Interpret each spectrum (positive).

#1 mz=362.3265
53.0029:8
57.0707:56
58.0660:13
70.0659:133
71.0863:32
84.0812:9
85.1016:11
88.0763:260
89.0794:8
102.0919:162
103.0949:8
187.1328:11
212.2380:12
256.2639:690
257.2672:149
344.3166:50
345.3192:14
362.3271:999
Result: Ion C20H44NO4+, likely [M+H]+ of C20H43NO4; structure open. tR 19.7 min.
Peak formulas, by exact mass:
  362.3271 C20H44NO4+ precursor
  344.3166 C20H42NO3+ (H2O lost)
  256.2639 C16H34NO+ (C4H10O3 lost)
  102.0919 C5H12NO+
  88.0763 C4H10NO+
  71.0863 C5H11+
  70.0659 C4H8N+
  57.0707 C4H9+
Candidates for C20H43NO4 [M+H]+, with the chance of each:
  15% CCCCCCCCCCCCN(CCO)CCOCCOCCO (in silico)
  6% CCCCCCCCCCCCN(CCOCCO)CCOCCO
  79% not listed

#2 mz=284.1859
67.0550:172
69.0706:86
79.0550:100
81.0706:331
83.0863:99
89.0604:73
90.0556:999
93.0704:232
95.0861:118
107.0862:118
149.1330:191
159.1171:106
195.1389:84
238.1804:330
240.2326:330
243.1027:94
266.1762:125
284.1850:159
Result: Ion formula C15H26NO4+; adduct and structure open. Likely class: Carboxylic acids and derivatives. tR 19.7 min.
Peak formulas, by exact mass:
  284.1850 C15H26NO4+ precursor
  266.1762 C15H24NO3+ (H2O lost)
  238.1804 C14H24NO2+ (CH2O2 lost)
  195.1389 C12H19O2+ (C3H7NO2 lost)
  159.1171 C12H15+ (C3H11NO4 lost)
  149.1330 C11H17+ (C4H9NO4 lost)
  107.0862 C8H11+ (C7H15NO4 lost)
  95.0861 C7H11+ (C8H15NO4 lost)
  93.0704 C7H9+ (C8H17NO4 lost)
  90.0556 C3H8NO2+ (C12H18O2 lost)
  83.0863 C6H11+
  81.0706 C6H9+
  79.0550 C6H7+
  69.0706 C5H9+
  67.0550 C5H7+

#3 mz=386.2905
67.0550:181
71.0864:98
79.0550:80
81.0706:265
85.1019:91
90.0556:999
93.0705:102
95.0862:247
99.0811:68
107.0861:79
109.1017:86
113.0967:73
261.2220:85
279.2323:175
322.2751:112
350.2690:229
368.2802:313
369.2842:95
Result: Ion formula C21H40NO5+; adduct and structure open. Likely class: Carboxylic acids and derivatives. tR 19.7 min.
Peak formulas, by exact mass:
  368.2802 C21H38NO4+ (H2O lost)
  322.2751 C20H36NO2+ (CH2O2 + H2O lost)
  279.2323 C18H31O2+ (C3H9NO3 lost)
  261.2220 C18H29O+ (C3H11NO4 lost)
  113.0967 C7H13O+
  109.1017 C8H13+
  107.0861 C8H11+
  99.0811 C6H11O+
  95.0862 C7H11+
  93.0705 C7H9+
  90.0556 C3H8NO2+
  85.1019 C6H13+
  81.0706 C6H9+
  79.0550 C6H7+
  71.0864 C5H11+
  67.0550 C5H7+

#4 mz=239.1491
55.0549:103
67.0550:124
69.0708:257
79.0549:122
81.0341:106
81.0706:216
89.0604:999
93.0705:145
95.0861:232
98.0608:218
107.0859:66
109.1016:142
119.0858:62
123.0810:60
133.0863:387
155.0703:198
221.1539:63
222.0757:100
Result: Ion C10H23O6+, likely [M+H]+ of C10H22O6; structure open. tR 19.8 min.
Peak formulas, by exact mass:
  155.0703 C8H11O3+ (C2H12O3 lost)
  133.0863 C6H13O3+ (C4H10O3 lost)
  123.0810 C8H11O+ (C2H12O5 lost)
  119.0858 C9H11+ (CH12O6 lost)
  109.1016 C8H13+ (C2H10O6 lost)
  107.0859 C8H11+ (C2H12O6 lost)
  95.0861 C7H11+ (C3H12O6 lost)
  93.0705 C7H9+ (C3H14O6 lost)
  89.0604 C4H9O2+ (C6H14O4 lost)
  81.0706 C6H9+ (C4H14O6 lost)
  81.0341 C5H5O+ (C5H18O5 lost)
  79.0549 C6H7+ (C4H16O6 lost)
  69.0708 C5H9+ (C5H14O6 lost)
  67.0550 C5H7+ (C5H16O6 lost)
  55.0549 C4H7+ (C6H16O6 lost)
Candidates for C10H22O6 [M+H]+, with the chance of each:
  30% pentaethylene glycol, OCCOCCOCCOCCOCCO
  70% not listed

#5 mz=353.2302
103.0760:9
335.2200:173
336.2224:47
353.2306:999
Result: Ion formula C18H34NaO5+; adduct and structure open. tR 19.8 min.
Peak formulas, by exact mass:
  353.2306 C18H34NaO5+ precursor
  335.2200 C18H32NaO4+ (H2O lost)
  103.0760 C5H11O2+

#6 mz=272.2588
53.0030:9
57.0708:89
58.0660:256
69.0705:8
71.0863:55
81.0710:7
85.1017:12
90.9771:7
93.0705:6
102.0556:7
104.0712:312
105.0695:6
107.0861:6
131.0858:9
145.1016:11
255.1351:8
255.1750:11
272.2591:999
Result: Ion C16H34NO2+, likely [M+H]+ of C16H33NO2; structure open. Likely class: Carboxylic acids and derivatives. tR 20.0 min.
Peak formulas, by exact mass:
  272.2591 C16H34NO2+ precursor
  104.0712 C4H10NO2+ (C12H24 lost)
  71.0863 C5H11+
  58.0660 C3H8N+
  57.0708 C4H9+
Candidates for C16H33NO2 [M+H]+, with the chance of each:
  61% 2-(Dodecyldimethylammonio)acetate, CCCCCCCCCCCC[N+](C)(C)CC(=O)[O-]
  39% not listed

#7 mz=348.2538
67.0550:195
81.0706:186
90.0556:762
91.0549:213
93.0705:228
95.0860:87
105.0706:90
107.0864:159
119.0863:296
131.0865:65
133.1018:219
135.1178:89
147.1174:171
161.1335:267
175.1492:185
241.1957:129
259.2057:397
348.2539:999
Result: Ion formula C21H34NO3+; adduct and structure open. Likely class: Carboxylic acids and derivatives. tR 20.0 min.
Peak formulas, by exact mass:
  348.2539 C21H34NO3+ precursor
  241.1957 C18H25+ (C3H9NO3 lost)
  175.1492 C13H19+ (C8H15NO3 lost)
  161.1335 C12H17+ (C9H17NO3 lost)
  147.1174 C11H15+
  135.1178 C10H15+
  133.1018 C10H13+
  131.0865 C10H11+
  119.0863 C9H11+
  107.0864 C8H11+
  105.0706 C8H9+
  95.0860 C7H11+
  93.0705 C7H9+
  91.0549 C7H7+
  90.0556 C3H8NO2+
  81.0706 C6H9+
  67.0550 C5H7+

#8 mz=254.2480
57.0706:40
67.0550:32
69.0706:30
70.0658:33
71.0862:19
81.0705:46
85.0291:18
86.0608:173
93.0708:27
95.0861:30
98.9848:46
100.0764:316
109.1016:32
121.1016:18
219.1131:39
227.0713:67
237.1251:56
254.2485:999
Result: Ion formula C16H32NO+; adduct and structure open. tR 20.1 min.
Peak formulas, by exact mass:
  254.2485 C16H32NO+ precursor
  121.1016 C9H13+ (C7H19NO lost)
  109.1016 C8H13+ (C8H19NO lost)
  100.0764 C5H10NO+ (C11H22 lost)
  95.0861 C7H11+ (C9H21NO lost)
  93.0708 C7H9+ (C9H23NO lost)
  86.0608 C4H8NO+ (C12H24 lost)
  81.0705 C6H9+ (C10H23NO lost)
  71.0862 C5H11+ (C11H21NO lost)
  70.0658 C4H8N+ (C12H24O lost)
  69.0706 C5H9+ (C11H23NO lost)
  67.0550 C5H7+ (C11H25NO lost)
  57.0706 C4H9+ (C12H23NO lost)

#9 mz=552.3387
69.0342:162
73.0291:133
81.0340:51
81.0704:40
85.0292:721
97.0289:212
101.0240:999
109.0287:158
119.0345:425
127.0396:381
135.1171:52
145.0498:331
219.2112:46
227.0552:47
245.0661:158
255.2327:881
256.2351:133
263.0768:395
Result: Ion C26H50NO11+, likely [M+NH4]+ of C26H46O11; structure open. tR 20.1 min.
Peak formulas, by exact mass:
  263.0768 C10H15O8+
  255.2327 C16H31O2+
  245.0661 C10H13O7+
  227.0552 C10H11O6+
  219.2112 C16H27+
  145.0498 C6H9O4+
  135.1171 C10H15+
  127.0396 C6H7O3+
  119.0345 C4H7O4+
  109.0287 C6H5O2+
  101.0240 C4H5O3+
  97.0289 C5H5O2+
  85.0292 C4H5O2+
  81.0704 C6H9+
  81.0340 C5H5O+
  73.0291 C3H5O2+
  69.0342 C4H5O+

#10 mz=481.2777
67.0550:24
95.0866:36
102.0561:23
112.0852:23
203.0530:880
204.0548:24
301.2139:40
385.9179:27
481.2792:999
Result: Ion C24H42NaO8+, likely [M+Na]+ of C24H42O8; structure open. tR 20.1 min.
Peak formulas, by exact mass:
  481.2792 C24H42NaO8+ precursor
  203.0530 C6H12NaO6+
  95.0866 C7H11+

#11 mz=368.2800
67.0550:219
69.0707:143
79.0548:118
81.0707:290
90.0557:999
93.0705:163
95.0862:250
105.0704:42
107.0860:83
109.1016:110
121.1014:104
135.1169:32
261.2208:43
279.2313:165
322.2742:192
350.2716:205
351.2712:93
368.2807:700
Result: Ion formula C21H38NO4+; adduct and structure open. Likely class: Carboxylic acids and derivatives. tR 20.2 min.
Peak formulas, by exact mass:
  368.2807 C21H38NO4+ precursor
  121.1014 C9H13+
  109.1016 C8H13+
  107.0860 C8H11+
  105.0704 C8H9+
  95.0862 C7H11+
  93.0705 C7H9+
  90.0557 C3H8NO2+
  81.0707 C6H9+
  79.0548 C6H7+
  69.0707 C5H9+
  67.0550 C5H7+

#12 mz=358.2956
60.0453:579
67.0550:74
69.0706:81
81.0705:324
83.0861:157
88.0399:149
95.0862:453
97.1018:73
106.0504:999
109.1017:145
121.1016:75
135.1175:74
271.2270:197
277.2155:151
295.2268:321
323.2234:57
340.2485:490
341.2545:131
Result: Ion formula C20H40NO4+; adduct and structure open. Likely class: Carboxylic acids and derivatives. tR 20.2 min.
Peak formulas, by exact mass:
  271.2270 C16H31O3+ (C4H9NO lost)
  135.1175 C10H15+
  121.1016 C9H13+
  109.1017 C8H13+
  106.0504 C3H8NO3+
  97.1018 C7H13+
  95.0862 C7H11+
  88.0399 C3H6NO2+
  83.0861 C6H11+
  81.0705 C6H9+
  69.0706 C5H9+
  67.0550 C5H7+
  60.0453 C2H6NO+

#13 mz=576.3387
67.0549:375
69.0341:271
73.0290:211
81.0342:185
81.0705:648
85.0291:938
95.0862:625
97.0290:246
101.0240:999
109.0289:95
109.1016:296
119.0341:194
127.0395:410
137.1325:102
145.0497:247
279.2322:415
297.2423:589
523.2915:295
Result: Ion C28H50NO11+, likely [M+NH4]+ of C28H46O11; structure open. tR 20.2 min.
Peak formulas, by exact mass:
  523.2915 C28H43O9+ (2 H2O + NH3 lost)
  279.2322 C18H31O2+
  145.0497 C6H9O4+
  137.1325 C10H17+
  127.0395 C6H7O3+
  119.0341 C4H7O4+
  109.1016 C8H13+
  109.0289 C6H5O2+
  101.0240 C4H5O3+
  97.0290 C5H5O2+
  95.0862 C7H11+
  85.0291 C4H5O2+
  81.0705 C6H9+
  81.0342 C5H5O+
  73.0290 C3H5O2+
  69.0341 C4H5O+
  67.0549 C5H7+

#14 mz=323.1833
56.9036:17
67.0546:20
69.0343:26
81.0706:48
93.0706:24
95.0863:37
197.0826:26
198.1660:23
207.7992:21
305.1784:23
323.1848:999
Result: Ion formula C16H28NaO5+; adduct and structure open. This ion alone may not settle the call. tR 20.2 min.
Peak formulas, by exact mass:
  323.1848 C16H28NaO5+ precursor
  197.0826 C10H13O4+ (C6H15NaO lost)
  95.0863 C7H11+
  93.0706 C7H9+
  81.0706 C6H9+
  69.0343 C4H5O+
  67.0546 C5H7+

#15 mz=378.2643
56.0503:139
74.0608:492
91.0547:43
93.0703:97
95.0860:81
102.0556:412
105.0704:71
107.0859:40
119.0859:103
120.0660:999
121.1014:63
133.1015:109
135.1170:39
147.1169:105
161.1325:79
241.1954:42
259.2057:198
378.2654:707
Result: Level 3: related to FA 20:4 amide of threonine, with -C2H4 (-28.0313 Da). So [M+H]+ of C22H35NO4. Likely change: C2H4 fewer (chain two carbons shorter). The formula is firmer than the structure. tR 20.2 min.
Peak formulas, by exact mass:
  378.2654 C22H36NO4+ precursor
  241.1954 C18H25+ (C4H11NO4 lost)
  161.1325 C12H17+
  147.1169 C11H15+
  135.1170 C10H15+
  133.1015 C10H13+
  121.1014 C9H13+
  120.0660 C4H10NO3+
  119.0859 C9H11+
  107.0859 C8H11+
  105.0704 C8H9+
  102.0556 C4H8NO2+
  95.0860 C7H11+
  93.0703 C7H9+
  91.0547 C7H7+
  74.0608 C3H8NO+
  56.0503 C3H6N+

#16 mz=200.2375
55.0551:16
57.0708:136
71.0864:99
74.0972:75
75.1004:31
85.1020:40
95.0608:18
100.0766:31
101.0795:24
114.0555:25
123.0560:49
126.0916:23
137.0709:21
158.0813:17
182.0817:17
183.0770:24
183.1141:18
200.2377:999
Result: Ion formula C13H30N+; adduct and structure open. Likely class: Organonitrogen compounds. tR 20.3 min.
Peak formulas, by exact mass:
  200.2377 C13H30N+ precursor
  85.1020 C6H13+ (C7H17N lost)
  74.0972 C4H12N+ (C9H18 lost)
  71.0864 C5H11+ (C8H19N lost)
  57.0708 C4H9+ (C9H21N lost)
  55.0551 C4H7+ (C9H23N lost)

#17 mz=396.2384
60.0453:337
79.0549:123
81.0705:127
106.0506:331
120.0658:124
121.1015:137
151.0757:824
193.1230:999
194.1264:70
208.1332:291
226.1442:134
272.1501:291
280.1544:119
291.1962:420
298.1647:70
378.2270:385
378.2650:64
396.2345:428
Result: Ion formula C21H34NO6+; adduct and structure open. tR 20.3 min.
Peak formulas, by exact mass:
  291.1962 C18H27O3+ (C3H7NO3 lost)
  272.1501 C13H22NO5+ (C8H12O lost)
  226.1442 C12H20NO3+ (C9H14O3 lost)
  208.1332 C12H18NO2+ (C9H16O4 lost)
  193.1230 C12H17O2+
  151.0757 C9H11O2+
  121.1015 C9H13+
  120.0658 C4H10NO3+
  106.0506 C3H8NO3+
  81.0705 C6H9+
  79.0549 C6H7+
  60.0453 C2H6NO+

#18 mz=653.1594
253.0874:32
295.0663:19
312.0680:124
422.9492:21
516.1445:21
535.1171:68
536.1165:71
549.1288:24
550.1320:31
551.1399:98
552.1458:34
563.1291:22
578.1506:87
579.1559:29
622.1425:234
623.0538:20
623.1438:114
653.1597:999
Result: Unassigned. tR 20.3 min.

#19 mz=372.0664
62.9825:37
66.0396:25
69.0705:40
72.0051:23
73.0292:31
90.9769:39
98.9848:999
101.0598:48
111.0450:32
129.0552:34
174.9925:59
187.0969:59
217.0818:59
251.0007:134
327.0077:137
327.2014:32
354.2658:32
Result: Unassigned. tR 20.4 min.

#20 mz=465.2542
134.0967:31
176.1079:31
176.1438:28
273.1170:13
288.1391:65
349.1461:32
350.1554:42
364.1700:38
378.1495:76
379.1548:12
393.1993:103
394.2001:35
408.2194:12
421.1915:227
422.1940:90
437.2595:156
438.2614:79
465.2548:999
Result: Unassigned. tR 20.5 min.

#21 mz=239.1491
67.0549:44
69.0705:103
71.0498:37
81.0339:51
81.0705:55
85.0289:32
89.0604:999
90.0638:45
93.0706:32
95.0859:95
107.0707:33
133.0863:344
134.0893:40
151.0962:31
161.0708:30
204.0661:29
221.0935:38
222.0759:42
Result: Ion C10H23O6+, likely [M+H]+ of C10H22O6; structure open. tR 20.5 min.
Peak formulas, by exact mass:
  133.0863 C6H13O3+ (C4H10O3 lost)
  95.0859 C7H11+ (C3H12O6 lost)
  89.0604 C4H9O2+ (C6H14O4 lost)
  81.0705 C6H9+ (C4H14O6 lost)
  81.0339 C5H5O+ (C5H18O5 lost)
  69.0705 C5H9+ (C5H14O6 lost)
  67.0549 C5H7+ (C5H16O6 lost)
Candidates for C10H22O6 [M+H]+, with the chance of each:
  41% pentaethylene glycol, OCCOCCOCCOCCOCCO
  59% not listed

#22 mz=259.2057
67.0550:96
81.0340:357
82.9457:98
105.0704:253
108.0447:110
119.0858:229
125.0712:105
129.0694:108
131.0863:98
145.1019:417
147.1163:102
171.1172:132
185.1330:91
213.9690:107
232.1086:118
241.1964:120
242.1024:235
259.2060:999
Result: Ion formula C18H27O+; adduct and structure open. tR 20.5 min.
Peak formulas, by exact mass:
  259.2060 C18H27O+ precursor
  241.1964 C18H25+ (H2O lost)
  185.1330 C14H17+ (C4H10O lost)
  171.1172 C13H15+ (C5H12O lost)
  145.1019 C11H13+ (C7H14O lost)
  131.0863 C10H11+ (C8H16O lost)
  119.0858 C9H11+ (C9H16O lost)
  105.0704 C8H9+ (C10H18O lost)
  81.0340 C5H5O+ (C13H22 lost)
  67.0550 C5H7+ (C13H20O lost)

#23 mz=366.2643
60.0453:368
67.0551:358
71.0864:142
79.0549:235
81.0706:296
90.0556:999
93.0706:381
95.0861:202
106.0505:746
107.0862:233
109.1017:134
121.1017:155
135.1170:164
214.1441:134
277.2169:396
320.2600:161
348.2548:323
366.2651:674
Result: Ion formula C21H36NO4+; adduct and structure open. Likely class: Carboxylic acids and derivatives. tR 20.6 min.
Peak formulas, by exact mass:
  366.2651 C21H36NO4+ precursor
  348.2548 C21H34NO3+ (H2O lost)
  320.2600 C20H34NO2+ (CH2O2 lost)
  277.2169 C18H29O2+ (C3H7NO2 lost)
  214.1441 C11H20NO3+ (C10H16O lost)
  135.1170 C10H15+
  121.1017 C9H13+
  109.1017 C8H13+
  107.0862 C8H11+
  106.0505 C3H8NO3+
  95.0861 C7H11+
  93.0706 C7H9+
  90.0556 C3H8NO2+
  81.0706 C6H9+
  79.0549 C6H7+
  71.0864 C5H11+
  67.0551 C5H7+
  60.0453 C2H6NO+

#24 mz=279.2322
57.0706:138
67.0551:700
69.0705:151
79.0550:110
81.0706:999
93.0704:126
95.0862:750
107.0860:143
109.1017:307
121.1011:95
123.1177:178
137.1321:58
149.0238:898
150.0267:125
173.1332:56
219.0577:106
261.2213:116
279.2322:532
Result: Ion formula C18H31O2+; adduct and structure open. Likely class: Fatty Acyls. tR 20.6 min.
Peak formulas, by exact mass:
  279.2322 C18H31O2+ precursor
  137.1321 C10H17+ (C8H14O2 lost)
  123.1177 C9H15+ (C9H16O2 lost)
  121.1011 C9H13+ (C9H18O2 lost)
  109.1017 C8H13+ (C10H18O2 lost)
  107.0860 C8H11+ (C10H20O2 lost)
  95.0862 C7H11+ (C11H20O2 lost)
  93.0704 C7H9+ (C11H22O2 lost)
  81.0706 C6H9+ (C12H22O2 lost)
  79.0550 C6H7+
  69.0705 C5H9+
  67.0551 C5H7+
  57.0706 C4H9+

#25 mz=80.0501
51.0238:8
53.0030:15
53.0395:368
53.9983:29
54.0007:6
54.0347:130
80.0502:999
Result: No confident match or formula. tR 20.7 min.

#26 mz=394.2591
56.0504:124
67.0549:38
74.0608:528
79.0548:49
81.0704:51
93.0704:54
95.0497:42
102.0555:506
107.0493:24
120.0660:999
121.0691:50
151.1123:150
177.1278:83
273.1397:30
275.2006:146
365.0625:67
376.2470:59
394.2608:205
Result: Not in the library, but it fragments like FA 18:3 amide of threonine offset by +13.9793 = +O -H2. So [M+H]+ of C22H35NO5. Suggests CH2 oxidized to a carbonyl. The scaffold is a hypothesis. tR 20.7 min.
Peak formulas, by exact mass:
  394.2608 C22H36NO5+ precursor
  177.1278 C12H17O+
  120.0660 C4H10NO3+
  107.0493 C7H7O+
  102.0555 C4H8NO2+
  95.0497 C6H7O+
  93.0704 C7H9+
  81.0704 C6H9+
  79.0548 C6H7+
  74.0608 C3H8NO+
  67.0549 C5H7+
  56.0504 C3H6N+

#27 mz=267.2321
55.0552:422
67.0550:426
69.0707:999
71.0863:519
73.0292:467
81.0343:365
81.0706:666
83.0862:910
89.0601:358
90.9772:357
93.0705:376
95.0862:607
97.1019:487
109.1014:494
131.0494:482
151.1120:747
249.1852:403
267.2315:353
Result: Ion C17H31O2+, likely [M+H]+ of C17H30O2; structure open. tR 20.8 min.
Peak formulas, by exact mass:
  267.2315 C17H31O2+ precursor
  151.1120 C10H15O+ (C7H16O lost)
  109.1014 C8H13+ (C9H18O2 lost)
  97.1019 C7H13+ (C10H18O2 lost)
  95.0862 C7H11+ (C10H20O2 lost)
  93.0705 C7H9+ (C10H22O2 lost)
  83.0862 C6H11+ (C11H20O2 lost)
  81.0706 C6H9+ (C11H22O2 lost)
  81.0343 C5H5O+ (C12H26O lost)
  73.0292 C3H5O2+ (C14H26 lost)
  71.0863 C5H11+ (C12H20O2 lost)
  69.0707 C5H9+ (C12H22O2 lost)
  67.0550 C5H7+
  55.0552 C4H7+

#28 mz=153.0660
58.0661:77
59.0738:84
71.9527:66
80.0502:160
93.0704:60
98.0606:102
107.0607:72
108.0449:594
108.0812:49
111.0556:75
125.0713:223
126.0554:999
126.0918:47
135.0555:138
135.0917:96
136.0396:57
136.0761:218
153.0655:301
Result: Ion formula C7H9N2O2+; adduct and structure open. tR 20.8 min.
Peak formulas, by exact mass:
  153.0655 C7H9N2O2+ precursor
  136.0396 C7H6NO2+ (NH3 lost)
  135.0555 C7H7N2O+ (H2O lost)
  126.0554 C6H8NO2+ (HCN lost)
  125.0713 C6H9N2O+ (CO lost)
  111.0556 C5H7N2O+ (C2H2O lost)
  108.0449 C6H6NO+ (CH3NO lost)
  107.0607 C6H7N2+ (CH2O2 lost)
  98.0606 C5H8NO+ (C2HNO lost)
  80.0502 C5H6N+ (C2H3NO2 lost)

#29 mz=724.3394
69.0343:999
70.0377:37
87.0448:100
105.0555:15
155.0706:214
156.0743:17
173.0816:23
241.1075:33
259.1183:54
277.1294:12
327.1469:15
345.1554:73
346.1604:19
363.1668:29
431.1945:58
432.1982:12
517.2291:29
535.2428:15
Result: Ion C32H54NO17+, likely [M+NH4]+ of C32H50O17; structure open. Likely class: Carboxylic acids and derivatives. tR 20.9 min.
Peak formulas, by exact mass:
  345.1554 C16H25O8+
  259.1183 C12H19O6+
  155.0706 C8H11O3+
  87.0448 C4H7O2+
  69.0343 C4H5O+
Candidates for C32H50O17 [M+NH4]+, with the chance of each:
  23% CC(O)CC(=O)OC(C)CC(=O)OC(C)CC(=O)OC(C)CC(=O)OC(C)CC(=O)OC(C)CC(=O)OC(C)CC(=O)OC(C)CC(=O)O (in silico)
  77% not listed

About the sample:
Source: Cyrtopodium glutiniferum
Mass spectrometer: Q Exactive Plus
Preparation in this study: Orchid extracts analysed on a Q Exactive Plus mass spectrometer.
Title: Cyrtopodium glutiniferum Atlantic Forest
